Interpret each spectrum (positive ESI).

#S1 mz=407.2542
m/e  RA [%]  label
81.0699  9  C6H9+
85.0648  5  C5H9O+
93.0698  5  C7H9+
95.0855  7  C7H11+
101.0597  5  C5H9O2+
107.0855  6  C8H11+
109.1012  5  C8H13+
111.0440  5  C6H7O2+
121.0396  28  C6H5N2O+
121.1011  6  C9H13+
125.0961  7  C8H13O+
139.0502  100  C6H7N2O2+
389.2444  17  C22H33N2O4+ (H2O lost)
407.2535  98  C22H35N2O5+ (precursor)
Annotation: Formula C22H34N2O5 ([M+H]+), rings plus double bonds: 7. No structure assigned. Retention time: 4.6 min.

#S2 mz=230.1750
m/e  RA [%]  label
61.0399  10
69.0699  10  C5H9+
71.0856  21  C5H11+
72.0808  8  C4H10N+
81.0699  11  C6H9+
83.0855  11  C6H11+
86.0964  100  C5H12N+
95.0855  12  C7H11+
99.0804  19  C6H11O+
109.1011  10  C8H13+
132.1019  88  C6H14NO2+ (C6H10O lost)
147.1168  9  C11H15+ (CH9NO3 lost)
170.1174  10  C9H16NO2+ (C3H8O lost)
184.1699  9  C11H22NO+ (CH2O2 lost)
Annotation: C12H24NO3+; most likely C12H23NO3 as [M+H]+. No structure assigned. Retention time: 4.6 min.

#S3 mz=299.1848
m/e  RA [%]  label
67.0543  30  C5H7+
81.0698  55  C6H9+
93.0698  43  C7H9+
95.0854  54  C7H11+
101.0345  36
107.0854  48  C8H11+
121.1011  40  C9H13+
133.1011  29  C10H13+
156.1745  41
199.1480  85  C15H19+
217.1585  43  C15H21O+ (CH6O4 lost)
235.1690  49  C15H23O2+ (CH2O2 + H2O lost)
245.1533  99  C16H21O2+ (3 H2O lost)
263.1639  100  C16H23O3+ (2 H2O lost)
Annotation: Ion formula C16H27O5+; adduct and structure open. Retention time: 4.7 min.

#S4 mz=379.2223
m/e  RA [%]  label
55.0546  4  C4H7+
95.0854  5  C7H11+
101.0597  13  C5H9O2+
111.0440  18  C6H7O2+
121.0395  96  C6H5N2O+
121.1010  7  C9H13+
129.0545  7  C6H9O3+
139.0501  11  C6H7N2O2+
177.1636  7  C13H21+
361.2116  83  C20H29N2O4+ (H2O lost)
362.2146  12
379.2219  100  C20H31N2O5+ (precursor)
Annotation: Ion formula C20H31N2O5+; adduct and structure open. Retention time: 4.7 min.

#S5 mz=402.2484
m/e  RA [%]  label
70.0652  17  C4H8N+
81.0699  11  C6H9+
86.0600  100  C4H8NO+
88.0392  14  C3H6NO2+
95.0855  12  C7H11+
101.0597  13  C5H9O2+
111.0440  17  C6H7O2+
129.0545  12  C6H9O3+
178.0860  17  C10H12NO2+
184.1695  10  C11H22NO+
196.0967  10  C10H14NO3+
216.1593  25  C11H22NO3+
230.1749  79  C12H24NO3+
231.0971  13
Annotation: Tentative composition C20H36NO7+. Retention time: 4.7 min.

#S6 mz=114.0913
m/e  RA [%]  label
67.0544  1  C5H7+ (CH5NO lost)
68.0495  12  C4H6N+ (C2H6O lost)
69.0335  6  C4H5O+ (C2H7N lost)
69.0699  8  C5H9+ (CH3NO lost)
70.0652  6  C4H8N+ (C2H4O lost)
72.0808  1  C4H10N+ (C2H2O lost)
79.0542  4  C6H7+ (H2O + NH3 lost)
86.0599  3  C4H8NO+ (C2H4 lost)
87.0439  1
96.0443  2
96.0807  4  C6H10N+ (H2O lost)
97.0284  1
97.0648  2  C6H9O+ (NH3 lost)
114.0912  100  C6H12NO+ (precursor)
Annotation: Ion formula C6H12NO+; adduct and structure open. Retention time: 4.8 min.

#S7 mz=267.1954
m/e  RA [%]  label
57.0701  37  C4H9+
69.0699  34  C5H9+
81.0698  57  C6H9+
85.0647  44  C5H9O+
93.0698  40  C7H9+
95.0854  53  C7H11+
98.0600  42
107.0854  39  C8H11+
121.1011  38  C9H13+
133.1011  36  C10H13+
137.0960  36  C9H13O+
225.1599  54
249.1846  100  C16H25O2+ (H2O lost)
267.1954  68  C16H27O3+ (precursor)
Annotation: Ion formula C16H27O3+; adduct and structure open. Retention time: 4.9 min.

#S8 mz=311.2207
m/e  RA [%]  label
67.0543  30  C5H7+
71.0855  32  C5H11+
76.0393  29
81.0698  37  C6H9+
83.0854  22  C6H11+
93.0698  23  C7H9+
95.0854  45  C7H11+
99.0804  30  C6H11O+
107.0854  22  C8H11+
109.1011  35  C8H13+
139.1116  30  C9H15O+
151.1115  24  C10H15O+
275.2000  40  C18H27O2+ (2 H2O lost)
293.2109  100  C18H29O3+ (H2O lost)
Annotation: Ion formula C18H31O4+; adduct and structure open. May be an in-source fragment. Retention time: 4.9 min.

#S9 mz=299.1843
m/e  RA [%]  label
55.0545  19  C4H7+
69.0699  17  C5H9+
81.0698  8  C6H9+
83.0854  100  C6H11+
95.0854  9  C7H11+
97.1011  23  C7H13+
111.0803  58  C7H11O+
125.0960  28  C8H13O+
129.0908  42  C7H13O2+
139.0752  10  C8H11O2+
157.0858  16  C8H13O3+
170.1901  9
175.0963  82  C8H15O4+
189.1120  18  C9H17O4+
Annotation: Tentative composition C16H27O5+. Retention time: 4.9 min.

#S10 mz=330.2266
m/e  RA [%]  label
81.0698  23  C6H9+
95.0854  26  C7H11+
100.0756  35  C5H10NO+
101.0596  15  C5H9O2+
111.0440  38  C6H7O2+
112.0756  18  C6H10NO+
123.0803  19  C8H11O+
128.0705  100  C6H10NO2+
129.0544  18  C6H9O3+
141.0908  18  C8H13O2+
149.1323  17  C11H17+
184.1695  17  C11H22NO+
295.2262  16
312.2163  35  C17H30NO4+ (H2O lost)
Annotation: C17H32NO5+; most likely C17H31NO5 as [M+H]+. No structure assigned. Retention time: 4.9 min.

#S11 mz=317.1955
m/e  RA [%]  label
55.0545  10  C4H7+
69.0699  11  C5H9+
83.0855  60  C6H11+
97.1011  16  C7H13+
111.0804  40  C7H11O+
125.0960  24  C8H13O+
129.0909  43  C7H13O2+
139.0752  8  C8H11O2+
143.1066  9  C8H15O2+
157.0858  28  C8H13O3+
175.0964  100  C8H15O4+
176.0997  5
189.1120  22  C9H17O4+
226.1799  18
Annotation: C16H29O6+; most likely C16H28O6 as [M+H]+. No structure assigned. Retention time: 5.0 min.
Chance of each structure for C16H28O6 [M+H]+: O=C(O)CCCCCCCOC(=O)CCCCCCC(=O)O (in silico) (0.14) | CCC(CCCC(=O)O)COC(=O)CCCCCCC(=O)O (in silico) (0.04) | not listed (0.82)

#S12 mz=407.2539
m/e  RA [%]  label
69.0699  4  C5H9+
81.0698  8  C6H9+
83.0854  3  C6H11+
93.0698  4  C7H9+
95.0854  7  C7H11+
101.0596  6  C5H9O2+
111.0439  5  C6H7O2+
121.0395  69  C6H5N2O+
121.1010  4  C9H13+
135.1167  4  C10H15+
139.0501  61  C6H7N2O2+
389.2431  46  C22H33N2O4+ (H2O lost)
390.2458  7
407.2527  100  C22H35N2O5+ (precursor)
Annotation: C22H35N2O5+; most likely C22H34N2O5 as [M+H]+. No structure assigned. Retention time: 5.0 min.
Chance of each structure for C22H34N2O5 [M+H]+: O=C(O)CCCCCCCCCCCCCCC(=O)Nc1ncccc1C(=O)O (in silico) (0.18) | not listed (0.82)

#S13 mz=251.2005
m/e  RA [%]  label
57.0701  32  C4H9+
67.0543  45  C5H7+
81.0698  76  C6H9+
93.0698  49  C7H9+
95.0854  74  C7H11+
107.0854  41  C8H11+
109.1011  47  C8H13+
121.1011  59  C9H13+
123.1167  25  C9H15+
135.1167  31  C10H15+
149.0960  29  C10H13O+
215.1792  30  C16H23+ (2 H2O lost)
233.1896  35  C16H25O+ (H2O lost)
251.2003  100  C16H27O2+ (precursor)
Annotation: Formula C16H26O2, ion [M+H]+. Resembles Sclareolide (CC1(C)CCCC2(C)C1CCC1(C)OC(=O)CC12) but not peak for peak; possibly an isomer. Retention time: 5.0 min.

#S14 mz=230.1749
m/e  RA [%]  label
57.0701  16  C4H9+
71.0855  17  C5H11+
81.0698  7  C6H9+
90.0549  100  C3H8NO2+
141.1272  14  C9H17O+ (C3H7NO2 lost)
142.1589  5  C9H20N+ (C3H4O3 lost)
Annotation: C12H24NO3+; most likely C12H23NO3 as [M+H]+. No structure assigned. Retention time: 5.0 min.

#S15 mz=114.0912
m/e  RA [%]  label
67.0543  1  C5H7+ (CH5NO lost)
68.0495  11  C4H6N+ (C2H6O lost)
69.0335  6  C4H5O+ (C2H7N lost)
69.0699  7  C5H9+ (CH3NO lost)
70.0651  6  C4H8N+ (C2H4O lost)
72.0809  1  C4H10N+ (C2H2O lost)
79.0541  4  C6H7+ (H2O + NH3 lost)
86.0599  3  C4H8NO+ (C2H4 lost)
87.0439  1
96.0442  2
96.0806  4  C6H10N+ (H2O lost)
97.0284  1
97.0647  2  C6H9O+ (NH3 lost)
114.0912  100  C6H12NO+ (precursor)
Annotation: Ion formula C6H12NO+; adduct and structure open. Retention time: 5.0 min.

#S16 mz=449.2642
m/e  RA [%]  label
67.0543  6  C5H7+
81.0335  9  C5H5O+
81.0699  9  C6H9+
83.0854  7  C6H11+
93.0698  5  C7H9+
95.0854  7  C7H11+
97.1011  7  C7H13+
107.0854  7  C8H11+
121.0395  17  C6H5N2O+
125.0960  8  C8H13O+
139.0501  34  C6H7N2O2+
280.1177  18  C14H18NO5+
431.2528  22  C24H35N2O5+ (H2O lost)
449.2625  100  C24H37N2O6+ (precursor)
Annotation: Tentative composition C24H37N2O6+. Retention time: 5.0 min.

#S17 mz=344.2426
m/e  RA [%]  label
69.0699  19  C5H9+
81.0698  18  C6H9+
83.0854  21  C6H11+
86.0963  100  C5H12N+
95.0855  23  C7H11+
132.1018  24  C6H14NO2+
139.0753  23  C8H11O2+
153.1273  19  C10H17O+
156.1017  41  C8H14NO2+
170.1174  30  C9H16NO2+
226.2163  28  C14H28NO+
280.2269  37  C17H30NO2+ (CH2O2 + H2O lost)
298.2372  31  C17H32NO3+ (CH2O2 lost)
326.2327  72  C18H32NO4+ (H2O lost)
Annotation: C18H34NO5+; most likely C18H33NO5 as [M+H]+. No structure assigned. Retention time: 5.1 min.

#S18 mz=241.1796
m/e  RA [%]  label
57.0701  100  C4H9+
67.0543  17  C5H7+
69.0699  39  C5H9+
79.0542  19  C6H7+
81.0698  25  C6H9+
83.0854  18  C6H11+
95.0854  36  C7H11+
97.0647  57  C6H9O+
109.1011  32  C8H13+
121.1011  26  C9H13+
127.1116  68  C8H15O+
177.1636  23
181.1586  17  C12H21O+ (C2H4O2 lost)
223.1686  61  C14H23O2+ (H2O lost)
Annotation: Level 3: related to the [M+H-H2O]+ ion of 12-Hydroxy lauric acid, O=C(O)CCCCCCCCCCCO, with +C2H2O (+42.0106 Da). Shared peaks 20, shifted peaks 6. That gives C14H25O3+. Treat the relationship as a lead only. Retention time: 5.1 min.

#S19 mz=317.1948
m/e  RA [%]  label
55.0545  15  C4H7+
69.0699  19  C5H9+
81.0699  10  C6H9+
83.0491  14  C5H7O+
95.0854  11  C7H11+
97.0648  11  C6H9O+
101.0597  78  C5H9O2+
111.0440  100  C6H7O2+
129.0545  81  C6H9O3+
135.1167  43  C10H15+
147.0651  46  C6H11O4+
153.1273  62  C10H17O+
171.1378  48  C10H19O2+
281.1747  19  C16H25O4+ (2 H2O lost)
Annotation: C16H29O6+; most likely C16H28O6 as [M+H]+. No structure assigned. Retention time: 5.1 min.

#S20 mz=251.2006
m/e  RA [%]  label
57.0701  25  C4H9+
67.0543  42  C5H7+
71.0855  26  C5H11+
81.0698  66  C6H9+
93.0698  47  C7H9+
95.0854  58  C7H11+
107.0854  38  C8H11+
109.1011  35  C8H13+
121.1010  37  C9H13+
123.1167  25  C9H15+
135.1167  26  C10H15+
149.0959  25  C10H13O+
233.1896  29  C16H25O+ (H2O lost)
251.1999  100  C16H27O2+ (precursor)
Annotation: Ion formula C16H27O2+; adduct and structure open. Retention time: 5.2 min.

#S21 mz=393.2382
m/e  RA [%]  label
57.0701  12  C4H9+
67.0543  4  C5H7+
71.0855  15  C5H11+
81.0698  9  C6H9+
121.0395  100  C6H5N2O+
123.1167  5  C9H15+
139.0500  11  C6H7N2O2+
141.1272  15  C9H17O+
237.1845  6  C15H25O2+
375.2271  74  C21H31N2O4+ (H2O lost)
376.2303  12
393.2375  92  C21H33N2O5+ (precursor)
Annotation: Tentative composition C21H33N2O5+. Retention time: 5.2 min.

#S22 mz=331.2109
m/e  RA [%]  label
55.0545  7  C4H7+
83.0854  23  C6H11+
97.1011  32  C7H13+
107.0854  8  C8H11+
111.0804  10  C7H11O+
125.0960  53  C8H13O+
129.0909  6  C7H13O2+
139.1116  7  C9H15O+
143.1066  11  C8H15O2+
157.0858  10  C8H13O3+
171.1013  16  C9H15O3+
175.0964  31  C8H15O4+
189.1120  100  C9H17O4+
313.2003  8  C17H29O5+ (H2O lost)
Annotation: C17H31O6+; most likely C17H30O6 as [M+H]+. No structure assigned. Retention time: 5.2 min.
Chance of each structure for C17H30O6 [M+H]+: O=C(O)CCCCCCCOC(=O)CCCCCCCC(=O)O (in silico) (0.10) | not listed (0.90)

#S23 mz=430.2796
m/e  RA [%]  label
72.0808  18  C4H10N+
81.0698  12  C6H9+
86.0600  100  C4H8NO+
86.0963  22  C5H12N+
95.0855  12  C7H11+
101.0597  12  C5H9O2+
111.0440  20  C6H7O2+
129.0545  13  C6H9O3+
178.0860  19  C10H12NO2+
196.0967  12  C10H14NO3+
257.2302  13
326.2682  12  C19H36NO3+
366.2595  11
384.2742  11  C21H38NO5+ (CH2O2 lost)
Annotation: C22H40NO7+; most likely C22H39NO7 as [M+H]+. No structure assigned. Retention time: 5.3 min.

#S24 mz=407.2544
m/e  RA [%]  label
67.0543  8  C5H7+
69.0699  8  C5H9+
81.0698  18  C6H9+
83.0854  8  C6H11+
95.0854  8  C7H11+
121.0395  75  C6H5N2O+
123.1167  13  C9H15+
129.0909  10  C7H13O2+
137.0457  10
139.0501  32  C6H7N2O2+
175.0965  11  C8H15O4+
389.2435  57  C22H33N2O4+ (H2O lost)
390.2472  9
407.2527  100  C22H35N2O5+ (precursor)
Annotation: C22H35N2O5+; most likely C22H34N2O5 as [M+H]+. No structure assigned. Retention time: 5.3 min.
Chance of each structure for C22H34N2O5 [M+H]+: O=C(O)CCCCCCCCCCCCCCC(=O)Nc1ncccc1C(=O)O (in silico) (0.18) | not listed (0.82)

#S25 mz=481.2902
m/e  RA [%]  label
57.0701  7  C4H9+
69.0699  9  C5H9+
71.0855  12  C5H11+
81.0698  11  C6H9+
85.1011  8  C6H13+
95.0854  12  C7H11+
101.0596  9  C5H9O2+
121.0395  62  C6H5N2O+
139.0500  10  C6H7N2O2+
155.1428  13  C10H19O+
171.1014  8  C9H15O3+
463.2795  48  C25H39N2O6+ (H2O lost)
464.2834  8
481.2902  100  C25H41N2O7+ (precursor)
Annotation: Level 4: C25H41N2O7+. Retention time: 5.3 min.

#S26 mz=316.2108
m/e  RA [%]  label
69.0699  67  C5H9+
81.0698  66  C6H9+
83.0854  72  C6H11+
95.0854  100  C7H11+
97.1011  57  C7H13+
106.0498  77  C3H8NO3+
107.0854  38  C8H11+
109.1011  72  C8H13+
119.0854  36  C9H11+
163.1479  63  C12H19+
175.1479  95  C13H19+
181.1584  60  C12H21O+
193.1586  58  C13H21O+
211.1690  95  C13H23O2+
Annotation: Tentative composition C16H30NO5+. Retention time: 5.3 min.

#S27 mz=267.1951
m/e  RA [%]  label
57.0701  20  C4H9+
67.0543  19  C5H7+
69.0699  19  C5H9+
79.0541  19  C6H7+
81.0698  38  C6H9+
95.0854  29  C7H11+
119.0854  20  C9H11+
121.1010  19  C9H13+
147.1166  30  C11H15+
165.1272  21  C11H17O+
221.1897  34  C15H25O+ (CH2O2 lost)
222.1847  43
249.1845  100  C16H25O2+ (H2O lost)
267.1950  99  C16H27O3+ (precursor)
Annotation: Ion formula C16H27O3+; adduct and structure open. Retention time: 5.4 min.
Chance of each structure for C16H26O3 [M+H]+: COC(=O)C=C(C)CCC=C(C)CCC1OC1(C)C (0.08) | not listed (0.92)

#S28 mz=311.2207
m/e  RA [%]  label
67.0543  25  C5H7+
81.0698  29  C6H9+
83.0854  25  C6H11+
91.0541  37  C7H7+
93.0698  19  C7H9+
95.0855  29  C7H11+
97.1011  20  C7H13+
107.0854  20  C8H11+
109.1011  28  C8H13+
125.0960  23  C8H13O+
163.1115  29  C11H15O+
275.2003  41  C18H27O2+ (2 H2O lost)
293.2106  100  C18H29O3+ (H2O lost)
311.2203  24  C18H31O4+ (precursor)
Annotation: Ion formula C18H31O4+; adduct and structure open. Retention time: 5.4 min.

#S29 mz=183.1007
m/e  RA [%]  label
71.0491  25  C4H7O+
81.0698  38  C6H9+
93.0698  35  C7H9+ (C3H6O3 lost)
95.0490  26  C6H7O+ (C4H8O2 lost)
95.0854  60  C7H11+ (C3H4O3 lost)
97.0647  32  C6H9O+ (C4H6O2 lost)
99.0440  31  C5H7O2+ (C5H8O lost)
119.0854  30  C9H11+ (CH2O2 + H2O lost)
123.0439  43  C7H7O2+ (C3H8O lost)
123.0803  76  C8H11O+ (C2H4O2 lost)
125.0596  88  C7H9O2+ (C3H6O lost)
137.0959  61  C9H13O+ (CH2O2 lost)
165.0908  100  C10H13O2+ (H2O lost)
183.1013  48  C10H15O3+ (precursor)
Annotation: Ion formula C10H15O3+; adduct and structure open. Retention time: 5.4 min.

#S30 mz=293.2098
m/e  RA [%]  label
67.0543  12  C5H7+
71.0855  10  C5H11+
81.0698  17  C6H9+
93.0698  12  C7H9+
95.0490  19  C6H7O+
95.0854  20  C7H11+
107.0854  12  C8H11+
109.1011  20  C8H13+
121.1011  10  C9H13+
149.0959  13  C10H13O+
151.1115  37  C10H15O+
163.1115  14  C11H15O+
275.1999  38  C18H27O2+ (H2O lost)
293.2099  100  C18H29O3+ (precursor)
Annotation: Ion formula C18H29O3+; adduct and structure open. Class: Fatty Acyls. Possibly an in-source product of S28. Retention time: 5.4 min.

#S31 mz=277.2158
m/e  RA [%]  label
67.0543  16  C5H7+
79.0542  17  C6H7+
81.0698  28  C6H9+
93.0698  39  C7H9+
95.0854  25  C7H11+
105.0698  16  C8H9+
107.0854  28  C8H11+
119.0854  16  C9H11+
121.1010  25  C9H13+
133.1011  18  C10H13+
135.1167  24  C10H15+
147.1167  18  C11H15+
149.1323  18  C11H17+
277.2162  100  C18H29O2+ (precursor)
Annotation: Ion formula C18H29O2+; adduct and structure open. Retention time: 5.5 min.

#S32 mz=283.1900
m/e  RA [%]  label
67.0543  36  C5H7+
81.0698  70  C6H9+
91.0541  39  C7H7+
95.0854  68  C7H11+
101.0597  55  C5H9O2+
109.1011  60  C8H13+
111.0440  100  C6H7O2+
113.0960  55  C7H13O+
129.0545  61  C6H9O3+
133.1011  57  C10H13+
135.0803  47  C9H11O+
169.1221  65  C10H17O2+
247.1689  77  C16H23O2+ (2 H2O lost)
265.1798  43  C16H25O3+ (H2O lost)
Annotation: C16H27O4+; most likely C16H26O4 as [M+H]+. No structure assigned. Retention time: 5.5 min.
Chance of each structure for C16H26O4 [M+H]+: CCCCCC=CC=CCOC(=O)CCCCC(=O)O (in silico) (0.10) | 6-(3,7-dimethylocta-2,6-dienoxy)-6-oxohexanoic acid, CC(C)=CCCC(C)=CCOC(=O)CCCCC(=O)O (0.06) | not listed (0.84)

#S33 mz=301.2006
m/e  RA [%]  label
55.0545  12  C4H7+
67.0543  16  C5H7+
69.0699  10  C5H9+
81.0698  55  C6H9+
83.0490  12  C5H7O+
95.0854  55  C7H11+
101.0597  66  C5H9O2+
111.0440  100  C6H7O2+
129.0545  95  C6H9O3+
137.1324  21  C10H17+
147.0650  37  C6H11O4+
240.2319  10
265.1794  10  C16H25O3+ (2 H2O lost)
283.1905  12  C16H27O4+ (H2O lost)
Annotation: Ion formula C16H29O5+; adduct and structure open. Retention time: 5.5 min.

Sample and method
Source given for the study: built environment
Instrument: Q Exactive
Material: metal surface swab
Setting: research building
Method: C18 positive ESI Q Exactive Plus
Surface location: door_handle_lab
Extract: 50% ethanol
Data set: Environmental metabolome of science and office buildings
Tags: built environment
